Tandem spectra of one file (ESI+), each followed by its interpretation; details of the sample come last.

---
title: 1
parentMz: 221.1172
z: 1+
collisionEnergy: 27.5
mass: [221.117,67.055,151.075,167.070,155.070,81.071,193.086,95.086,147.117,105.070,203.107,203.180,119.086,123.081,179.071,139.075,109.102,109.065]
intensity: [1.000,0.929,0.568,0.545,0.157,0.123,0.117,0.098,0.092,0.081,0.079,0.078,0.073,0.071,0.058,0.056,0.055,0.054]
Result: Composition C13H17O3+; not identified further.
Annotated peaks: 67.055: C5H7+; 81.071: C6H9+; 95.086: C7H11+; 105.070: C8H9+; 109.065: C7H9O+; 109.102: C8H13+; 119.086: C9H11+; 123.081: C8H11O+ (C5H6O2 lost); 139.075: C8H11O2+ (C5H6O lost); 147.117: C11H15+ (C2H2O3 lost); 151.075: C9H11O2+ (C4H6O lost); 155.070: C8H11O3+ (C5H6 lost); 167.070: C9H11O3+ (C4H6 lost); 179.071: C10H11O3+ (C3H6 lost); 193.086: C11H13O3+ (C2H4 lost); 203.107: C13H15O2+ (H2O lost); 221.117: C13H17O3+ precursor

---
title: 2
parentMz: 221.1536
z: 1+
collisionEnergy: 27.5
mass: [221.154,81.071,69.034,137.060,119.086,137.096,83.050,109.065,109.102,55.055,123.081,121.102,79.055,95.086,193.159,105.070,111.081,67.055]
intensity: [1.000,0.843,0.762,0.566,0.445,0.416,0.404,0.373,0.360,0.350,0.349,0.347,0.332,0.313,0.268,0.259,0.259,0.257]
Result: Composition C14H21O2+; not identified further.
Annotated peaks: 55.055: C4H7+; 67.055: C5H7+; 69.034: C4H5O+; 79.055: C6H7+; 81.071: C6H9+; 83.050: C5H7O+; 95.086: C7H11+; 105.070: C8H9+; 109.065: C7H9O+; 109.102: C8H13+; 111.081: C7H11O+; 119.086: C9H11+; 121.102: C9H13+; 123.081: C8H11O+ (C6H10O lost); 137.060: C8H9O2+ (C6H12 lost); 137.096: C9H13O+ (C5H8O lost); 193.159: C13H21O+ (CO lost); 221.154: C14H21O2+ precursor

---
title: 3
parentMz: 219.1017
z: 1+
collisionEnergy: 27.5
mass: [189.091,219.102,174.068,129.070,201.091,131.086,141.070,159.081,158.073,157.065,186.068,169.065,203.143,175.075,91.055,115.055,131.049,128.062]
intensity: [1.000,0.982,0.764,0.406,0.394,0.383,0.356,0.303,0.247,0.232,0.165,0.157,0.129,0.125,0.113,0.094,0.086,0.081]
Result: Composition C13H15O3+; not identified further.
Annotated peaks: 91.055: C7H7+; 115.055: C9H7+; 129.070: C10H9+ (C3H6O3 lost); 131.049: C9H7O+ (C4H8O2 lost); 131.086: C10H11+ (C3H4O3 lost); 141.070: C11H9+ (C2H6O3 lost); 157.065: C11H9O+ (C2H6O2 lost); 158.073: C11H10O+•; 159.081: C11H11O+ (C2H4O2 lost); 169.065: C12H9O+ (CH6O2 lost); 174.068: C11H10O2+•; 175.075: C11H11O2+ (C2H4O lost); 186.068: C12H10O2+•; 189.091: C12H13O2+ (CH2O lost); 201.091: C13H13O2+ (H2O lost); 219.102: C13H15O3+ precursor

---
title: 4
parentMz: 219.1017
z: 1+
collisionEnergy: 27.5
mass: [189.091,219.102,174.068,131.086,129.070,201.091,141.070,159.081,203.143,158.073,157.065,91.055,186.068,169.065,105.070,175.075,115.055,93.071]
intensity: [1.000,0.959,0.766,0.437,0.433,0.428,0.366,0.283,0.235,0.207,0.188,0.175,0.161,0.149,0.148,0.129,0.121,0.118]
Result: Composition C13H15O3+; not identified further.
Annotated peaks: 91.055: C7H7+; 93.071: C7H9+; 105.070: C8H9+; 115.055: C9H7+; 129.070: C10H9+ (C3H6O3 lost); 131.086: C10H11+ (C3H4O3 lost); 141.070: C11H9+ (C2H6O3 lost); 157.065: C11H9O+ (C2H6O2 lost); 158.073: C11H10O+•; 159.081: C11H11O+ (C2H4O2 lost); 169.065: C12H9O+ (CH6O2 lost); 174.068: C11H10O2+•; 175.075: C11H11O2+ (C2H4O lost); 186.068: C12H10O2+•; 189.091: C12H13O2+ (CH2O lost); 201.091: C13H13O2+ (H2O lost); 219.102: C13H15O3+ precursor

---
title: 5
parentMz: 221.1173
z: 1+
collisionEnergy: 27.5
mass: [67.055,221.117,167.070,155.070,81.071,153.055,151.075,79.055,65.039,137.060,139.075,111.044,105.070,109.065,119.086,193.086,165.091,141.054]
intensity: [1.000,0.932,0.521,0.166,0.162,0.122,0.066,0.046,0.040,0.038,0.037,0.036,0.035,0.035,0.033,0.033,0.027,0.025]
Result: Composition C13H17O3+; not identified further.
Annotated peaks: 65.039: C5H5+; 67.055: C5H7+; 79.055: C6H7+; 81.071: C6H9+; 151.075: C9H11O2+ (C4H6O lost); 153.055: C8H9O3+ (C5H8 lost); 155.070: C8H11O3+ (C5H6 lost); 167.070: C9H11O3+ (C4H6 lost); 221.117: C13H17O3+ precursor

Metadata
Study organism: Syzygium hancei
Instrument: Q Exactive
Dataset: Reference metabolome of Syzygium hancei, several tissues, redundant spectra removed
